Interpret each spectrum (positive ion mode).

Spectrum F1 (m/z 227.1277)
107.049 (8, C7H7O+), 109.065 (6, C7H9O+), 121.101 (7, C9H13+), 145.101 (10, C11H13+), 149.096 (6, C10H13O+), 155.086 (14, C12H11+), 163.112 (10, C11H15O+), 167.070 (19, C9H11O3+), 167.107 (7, C10H15O2+), 173.096 (33, C12H13O+), 181.122 (12, C11H17O2+), 191.107 (100, C12H15O2+), 209.117 (29, C12H17O3+), 227.128 (32, C12H19O4+ (precursor))
Annotation: C12H19O4+; most likely C12H18O4 as [M+H]+. No structure assigned. (p = 0.91). tR 13.5 min.

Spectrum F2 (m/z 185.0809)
71.049 (40, C4H7O+), 79.054 (20, C6H7+), 97.065 (25, C6H9O+), 107.086 (9, C8H11+), 111.044 (12, C6H7O2+), 111.080 (13, C7H11O+), 121.101 (33), 125.060 (100, C7H9O2+), 125.096 (11), 139.112 (34), 149.096 (13), 153.055 (16, C8H9O3+), 153.091 (10), 167.107 (62)
Annotation: The ion is C9H13O4+. (p = 0.98). tR 13.5 min.

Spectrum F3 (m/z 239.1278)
109.065 (34, C7H9O+), 133.101 (21, C10H13+), 151.075 (25, C9H11O2+), 161.096 (30, C11H13O+), 165.091 (22, C10H13O2+), 175.112 (31, C12H15O+), 179.070 (36, C10H11O3+), 179.107 (38, C11H15O2+), 193.086 (22, C11H13O3+), 193.123 (100, C12H17O2+), 203.107 (33, C13H15O2+), 207.102 (31, C12H15O3+), 221.117 (72, C13H17O3+), 239.128 (74, C13H19O4+ (precursor))
Annotation: The ion is C13H19O4+. (p = 1.00). tR 13.6 min.

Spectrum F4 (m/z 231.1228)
93.070 (17, C7H9+), 107.086 (9, C8H11+), 125.096 (14, C8H13O+), 135.081 (6, C9H11O+), 139.075 (17, C8H11O2+), 153.091 (100, C9H13O2+), 157.101 (6), 171.081 (7), 171.102 (10, C9H15O3+), 171.117 (8), 181.086 (22, C10H13O3+), 185.096 (7), 199.097 (19, C10H15O4+), 203.107 (8)
Annotation: C11H19O5+; most likely C11H18O5 as [M+H]+. No structure assigned. (p = 0.90). tR 13.6 min.

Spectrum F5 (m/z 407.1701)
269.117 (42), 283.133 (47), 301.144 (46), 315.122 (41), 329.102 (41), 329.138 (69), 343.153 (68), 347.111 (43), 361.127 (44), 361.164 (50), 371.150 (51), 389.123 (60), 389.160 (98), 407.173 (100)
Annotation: No confident match or formula. tR 13.6 min.

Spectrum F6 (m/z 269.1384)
149.060 (43, C9H9O2+), 163.075 (53, C10H11O2+), 177.055 (47), 177.091 (52, C11H13O2+), 191.070 (58, C11H11O3+), 191.107 (100, C12H15O2+), 205.122 (44, C13H17O2+), 209.081 (73, C11H13O4+), 209.117 (71, C12H17O3+), 219.102 (99, C13H15O3+), 237.076 (47), 237.112 (72, C13H17O4+), 251.128 (90, C14H19O4+), 269.138 (67, C14H21O5+ (precursor))
Annotation: The ion is C14H21O5+. (p = 1.00). tR 13.6 min.

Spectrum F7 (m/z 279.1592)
137.046 (6), 149.024 (100, C8H5O3+), 159.081 (7, C11H11O+), 173.096 (10, C12H13O+), 191.107 (7, C12H15O2+), 201.055 (8), 201.091 (9, C13H13O2+), 205.086 (9, C12H13O3+), 205.122 (7, C13H17O2+), 219.102 (17, C13H15O3+), 233.117 (12, C14H17O3+), 247.097 (7), 261.112 (12), 279.160 (10, C16H23O4+ (precursor))
Annotation: C16H23O4+; most likely C16H22O4 as [M+H]+. No structure assigned. Class: Benzene and substituted derivatives. (p = 0.98). tR 13.6 min.

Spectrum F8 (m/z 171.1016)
57.034 (24, C3H5O+), 69.070 (15, C5H9+), 83.086 (11, C6H11+), 89.071 (9), 93.070 (33, C7H9+), 107.086 (10, C8H11+), 111.044 (100, C6H7O2+), 111.081 (21, C7H11O+), 125.096 (23, C8H13O+), 135.117 (7), 139.076 (13, C8H11O2+), 153.091 (94, C9H13O2+), 153.128 (9), 171.102 (8, C9H15O3+ (precursor))
Annotation: C9H15O3+; most likely C9H14O3 as [M+H]+. No structure assigned. (p = 0.93). tR 13.6 min.
Possible structures for C9H14O3 [M+H]+ (probability): 4-hydroxybut-2-enyl 2-methylbut-2-enoate, CC=C(C)C(=O)OCC=CCO, p=0.08; 3-Hexenyl pyruvate, CCC=CCCOC(=O)C(C)=O, p=0.05; something else, p=0.87

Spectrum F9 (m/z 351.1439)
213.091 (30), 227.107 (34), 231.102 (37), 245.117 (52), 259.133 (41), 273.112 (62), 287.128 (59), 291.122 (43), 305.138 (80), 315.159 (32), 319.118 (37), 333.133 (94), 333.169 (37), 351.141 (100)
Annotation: Unknown. tR 13.6 min.

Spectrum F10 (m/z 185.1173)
71.049 (18, C4H7O+), 79.054 (14, C6H7+), 97.065 (36, C6H9O+), 107.086 (18, C8H11+), 111.044 (31, C6H7O2+), 111.081 (16, C7H11O+), 121.101 (23, C9H13+), 125.060 (100, C7H9O2+), 125.096 (22, C8H13O+), 139.112 (26, C9H15O+), 149.096 (15, C10H13O+), 153.055 (34), 167.107 (45, C10H15O2+), 185.117 (14, C10H17O3+ (precursor))
Annotation: C10H17O3+; most likely C10H16O3 as [M+H]+. No structure assigned. (p = 0.87). tR 13.6 min.

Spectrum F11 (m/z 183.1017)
93.070 (8, C7H9+), 95.086 (19, C7H11+), 99.044 (19, C5H7O2+), 105.034 (26, C7H5O+), 105.070 (7, C8H9+), 109.065 (13, C7H9O+), 109.101 (8, C8H13+), 123.044 (9, C7H7O2+), 123.081 (54, C8H11O+), 137.096 (18, C9H13O+), 141.091 (8, C8H13O2+), 151.076 (35, C9H11O2+), 165.091 (100, C10H13O2+), 183.102 (33, C10H15O3+ (precursor))
Annotation: The ion is C10H15O3+. (p = 1.00). tR 13.6 min.

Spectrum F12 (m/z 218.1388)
95.086 (3), 105.070 (5, C8H9+), 123.081 (30, C8H11O+), 133.065 (2), 141.091 (5, C8H13O2+), 151.076 (100, C9H11O2+), 169.086 (8, C9H13O3+), 183.102 (41, C10H15O3+), 187.097 (8, C9H15O4+), 201.112 (25, C10H17O4+)
Annotation: The ion is C10H20NO4+. (p = 1.00). tR 13.7 min.

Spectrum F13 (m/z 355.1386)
91.057 (84), 189.091 (57, C12H13O2+), 203.107 (56, C13H15O2+), 217.086 (62, C13H13O3+), 231.102 (74, C14H15O3+), 249.112 (68, C14H17O4+), 259.097 (72, C15H15O4+), 277.107 (100, C15H17O5+), 285.010 (88), 291.122 (60, C16H19O5+), 305.102 (73, C16H17O6+), 309.133 (58, C16H21O6+), 323.112 (64, C16H19O7+), 337.128 (83, C17H21O7+)
Annotation: C17H23O8+; most likely C17H22O8 as [M+H]+. No structure assigned. (p = 0.97). tR 13.7 min.

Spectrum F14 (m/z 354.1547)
220.097 (32, C12H14NO3+), 248.092 (90, C13H14NO4+), 262.106 (11), 276.124 (8, C15H18NO4+), 280.118 (100, C14H18NO5+), 290.101 (9), 294.133 (18, C15H20NO5+), 322.095 (8), 322.129 (41, C16H20NO6+), 322.165 (6), 336.145 (17, C17H22NO6+), 337.128 (8, C17H21O7+), 337.165 (9), 354.155 (65, C17H24NO7+ (precursor))
Annotation: C17H24NO7+; most likely C17H23NO7 as [M+H]+. No structure assigned. (p = 0.83). tR 13.7 min.

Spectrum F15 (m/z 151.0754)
79.054 (3), 81.070 (2), 95.086 (9, C7H11+), 105.070 (21, C8H9+), 107.086 (3), 109.065 (2), 123.081 (100, C8H11O+), 133.065 (5, C9H9O+), 151.076 (14, C9H11O2+ (precursor))
Annotation: The ion is C9H11O2+. (p = 1.00). tR 13.7 min.

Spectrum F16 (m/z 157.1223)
55.055 (30, C4H7+), 69.070 (72, C5H9+), 81.070 (22, C6H9+), 83.086 (43, C6H11+), 93.070 (25, C7H9+), 97.065 (51, C6H9O+), 97.101 (100, C7H13+), 111.081 (37, C7H11O+), 111.117 (22, C8H15+), 121.101 (34, C9H13+), 125.096 (55, C8H13O+), 139.076 (37), 139.112 (50, C9H15O+), 157.122 (33, C9H17O2+ (precursor))
Annotation: The ion is C9H17O2+. (p = 1.00). tR 13.7 min.

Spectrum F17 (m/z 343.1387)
177.091 (50, C11H13O2+), 191.071 (47, C11H11O3+), 191.107 (60, C12H15O2+), 205.086 (70, C12H13O3+), 219.102 (69, C13H15O3+), 223.097 (46, C12H15O4+), 233.081 (55, C13H13O4+), 247.097 (78, C14H15O4+), 251.092 (55, C13H15O5+), 265.108 (100, C14H17O5+), 279.123 (54, C15H19O5+), 293.102 (79, C15H17O6+), 311.112 (48, C15H19O7+), 325.128 (47, C16H21O7+)
Annotation: C16H23O8+; most likely C16H22O8 as [M+H]+. No structure assigned. (p = 0.95). tR 13.7 min.

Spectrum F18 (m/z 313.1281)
175.076 (62, C11H11O2+), 189.091 (62, C12H13O2+), 193.086 (65, C11H13O3+), 203.071 (53, C12H11O3+), 207.102 (63, C12H15O3+), 217.086 (50, C13H13O3+), 221.081 (67, C12H13O4+), 235.097 (100, C13H15O4+), 253.107 (93, C13H17O5+), 263.092 (59, C14H15O5+), 267.123 (64, C14H19O5+), 281.102 (74, C14H17O6+), 295.118 (57, C15H19O6+), 313.127 (46, C15H21O7+ (precursor))
Annotation: C15H21O7+; most likely C15H20O7 as [M+H]+. No structure assigned. (p = 0.93). tR 13.7 min.

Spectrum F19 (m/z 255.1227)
135.081 (18, C9H11O+), 149.060 (9, C9H9O2+), 149.096 (18, C10H13O+), 163.075 (25, C10H11O2+), 167.107 (10, C10H15O2+), 177.091 (35, C11H13O2+), 181.086 (11, C10H13O3+), 191.070 (11, C11H11O3+), 195.102 (43, C11H15O3+), 205.086 (14, C12H13O3+), 209.117 (9, C12H17O3+), 223.097 (100, C12H15O4+), 237.112 (14, C13H17O4+), 255.123 (22, C13H19O5+ (precursor))
Annotation: C13H19O5+; most likely C13H18O5 as [M+H]+. No structure assigned. (p = 0.89). tR 13.7 min.

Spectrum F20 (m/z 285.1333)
161.096 (39, C11H13O+), 165.091 (46, C10H13O2+), 179.070 (41, C10H11O3+), 179.107 (51, C11H15O2+), 189.091 (55, C12H13O2+), 193.086 (74, C11H13O3+), 207.102 (100, C12H15O3+), 221.117 (57, C13H17O3+), 225.112 (53, C12H17O4+), 235.097 (68, C13H15O4+), 239.128 (41, C13H19O4+), 253.107 (75, C13H17O5+), 267.123 (73, C14H19O5+), 268.979 (53)
Annotation: C14H21O6+; most likely C14H20O6 as [M+H]+. No structure assigned. (p = 0.90). tR 13.8 min.

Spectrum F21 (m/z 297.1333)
107.049 (41, C7H7O+), 167.070 (100, C9H11O3+), 177.091 (23, C11H13O2+), 191.070 (20, C11H11O3+), 191.107 (30, C12H15O2+), 205.086 (29, C12H13O3+), 219.102 (38, C13H15O3+), 233.117 (24, C14H17O3+), 237.112 (26, C13H17O4+), 247.097 (22, C14H15O4+), 251.128 (26, C14H19O4+), 265.107 (32, C14H17O5+), 279.123 (41, C15H19O5+), 297.133 (33, C15H21O6+ (precursor))
Annotation: The ion is C15H21O6+. (p = 0.98). tR 13.8 min.

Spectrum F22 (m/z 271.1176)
55.055 (8, C4H7+), 73.065 (7, C4H9O+), 115.075 (25, C6H11O2+), 151.075 (5, C9H11O2+), 157.050 (100, C7H9O4+), 165.091 (6, C10H13O2+), 179.070 (7, C10H11O3+), 193.086 (13, C11H13O3+), 211.097 (6, C11H15O4+), 221.081 (8, C12H13O4+), 225.112 (4, C12H17O4+), 239.092 (8, C12H15O5+), 253.108 (5, C13H17O5+), 271.117 (4, C13H19O6+ (precursor))
Annotation: C13H19O6+; most likely C13H18O6 as [M+H]+. No structure assigned. (p = 0.87). tR 13.8 min.

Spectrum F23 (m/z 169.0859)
79.054 (7, C6H7+), 81.070 (48, C6H9+), 93.070 (8, C7H9+), 95.086 (17, C7H11+), 107.086 (26, C8H11+), 109.065 (100, C7H9O+), 109.101 (12), 123.080 (39, C8H11O+), 123.117 (14), 137.060 (12, C8H9O2+), 141.091 (35, C8H13O2+), 151.075 (14, C9H11O2+), 151.112 (18), 169.086 (39, C9H13O3+ (precursor))
Annotation: The ion is C9H13O3+. May be an in-source fragment. (p = 1.00). tR 13.8 min.

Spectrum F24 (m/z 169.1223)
81.070 (48, C6H9+), 93.070 (11, C7H9+), 95.049 (12, C6H7O+), 95.086 (19, C7H11+), 107.086 (51, C8H11+), 109.065 (100, C7H9O+), 109.101 (20, C8H13+), 123.081 (39, C8H11O+), 123.117 (22, C9H15+), 137.060 (16), 141.091 (32, C8H13O2+), 151.076 (18), 151.112 (27, C10H15O+), 169.122 (14, C10H17O2+ (precursor))
Annotation: The ion is C10H17O2+. (p = 1.00). tR 13.8 min.

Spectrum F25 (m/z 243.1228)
119.086 (8, C9H11+), 123.081 (25, C8H11O+), 137.096 (11, C9H13O+), 147.080 (8, C10H11O+), 151.076 (22, C9H11O2+), 165.091 (37, C10H13O2+), 169.086 (18, C9H13O3+), 175.076 (8, C11H11O2+), 183.102 (100, C10H15O3+), 193.086 (35, C11H13O3+), 197.117 (14, C11H17O3+), 211.097 (26, C11H15O4+), 225.113 (21, C12H17O4+), 243.123 (18, C12H19O5+ (precursor))
Annotation: C12H19O5+; most likely C12H18O5 as [M+H]+. No structure assigned. (p = 0.93). tR 13.9 min.

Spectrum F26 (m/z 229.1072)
81.070 (10, C6H9+), 109.065 (39, C7H9O+), 123.081 (17, C8H11O+), 137.060 (100, C8H9O2+), 141.091 (15, C8H13O2+), 151.076 (30, C9H11O2+), 155.070 (16, C8H11O3+), 165.055 (36, C9H9O3+), 169.086 (61, C9H13O3+), 179.071 (20, C10H11O3+), 183.102 (18, C10H15O3+), 183.138 (13), 197.081 (34, C10H13O4+), 211.133 (15)
Annotation: C11H17O5+; most likely C11H16O5 as [M+H]+. No structure assigned. (p = 0.89). tR 13.9 min.

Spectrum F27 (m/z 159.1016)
71.049 (5, C4H7O+), 81.070 (12, C6H9+), 85.029 (13, C4H5O2+), 99.081 (10, C6H11O+), 109.065 (10, C7H9O+), 127.076 (100, C7H11O2+)
Annotation: The ion is C8H15O3+. (p = 1.00). tR 13.9 min.

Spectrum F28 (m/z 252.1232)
120.081 (95, C8H10N+), 150.092 (25, C9H12NO+), 180.102 (18, C10H14NO2+), 192.065 (8, C10H10NO3+), 192.102 (100, C11H14NO2+), 193.086 (5, C11H13O3+), 210.076 (6, C10H12NO4+), 210.112 (7, C11H16NO3+), 220.060 (14), 220.096 (18, C12H14NO3+), 234.112 (4, C13H16NO3+), 234.122 (4), 238.071 (6), 252.123 (43, C13H18NO4+ (precursor))
Annotation: C13H18NO4+; most likely C13H17NO4 as [M+H]+. No structure assigned. (p = 0.96). tR 13.9 min.

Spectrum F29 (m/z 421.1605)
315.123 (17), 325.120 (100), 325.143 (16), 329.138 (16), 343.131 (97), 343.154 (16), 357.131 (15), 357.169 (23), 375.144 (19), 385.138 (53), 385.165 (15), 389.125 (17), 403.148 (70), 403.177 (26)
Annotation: Unassigned. tR 13.9 min.

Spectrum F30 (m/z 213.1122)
93.070 (24, C7H9+), 107.086 (35, C8H11+), 135.081 (72, C9H11O+), 135.117 (55, C10H15+), 139.076 (33, C8H11O2+), 153.055 (22, C8H9O3+), 153.091 (61, C9H13O2+), 163.076 (43, C10H11O2+), 163.112 (16), 167.107 (23, C10H15O2+), 181.086 (100, C10H13O3+), 195.102 (22, C11H15O3+), 195.138 (16), 213.113 (30, C11H17O4+ (precursor))
Annotation: The ion is C11H17O4+. May be an in-source fragment. (p = 1.00). tR 13.9 min.

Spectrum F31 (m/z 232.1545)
69.070 (3), 95.086 (3), 97.065 (11, C6H9O+), 101.096 (9, C6H13O+), 113.096 (6, C7H13O+), 129.091 (100, C7H13O2+), 155.107 (72, C9H15O2+), 157.086 (48, C8H13O3+), 165.091 (5, C10H13O2+), 197.118 (10, C11H17O3+), 215.128 (53, C11H19O4+), 232.155 (4, C11H22NO4+ (precursor))
Annotation: The ion is C11H22NO4+. (p = 1.00). tR 13.9 min.

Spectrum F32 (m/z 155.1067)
67.054 (23, C5H7+), 71.049 (11, C4H7O+), 81.070 (42, C6H9+), 93.070 (7, C7H9+), 95.049 (13, C6H7O+), 95.086 (100, C7H11+), 97.065 (54, C6H9O+), 109.065 (10, C7H9O+), 109.101 (55, C8H13+), 113.096 (36, C7H13O+), 123.081 (19, C8H11O+), 137.096 (22, C9H13O+), 137.133 (8), 155.107 (43, C9H15O2+ (precursor))
Annotation: The ion is C9H15O2+. (p = 1.00). tR 13.9 min.

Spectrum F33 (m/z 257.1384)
123.081 (43, C8H11O+), 137.096 (26, C9H13O+), 147.081 (36, C10H11O+), 161.096 (38, C11H13O+), 165.091 (89, C10H13O2+), 179.070 (26, C10H11O3+), 179.107 (88, C11H15O2+), 189.091 (47, C12H13O2+), 193.086 (44, C11H13O3+), 197.117 (33, C11H17O3+), 207.102 (100, C12H15O3+), 225.076 (25), 225.112 (93, C12H17O4+), 239.128 (38, C13H19O4+)
Annotation: C13H21O5+; most likely C13H20O5 as [M+H]+. No structure assigned. (p = 0.87). tR 13.9 min.

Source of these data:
Listed for the study as a whole: Synechococcus, environmental samples
Acquired on: Q Exactive HF
Preparation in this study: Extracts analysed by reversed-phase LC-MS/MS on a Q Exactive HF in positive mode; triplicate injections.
Method: positive mode LC-MS/MS, Q Exactive HF
Study: DOM Interlab-LCMS 2021 - Lab24
Repository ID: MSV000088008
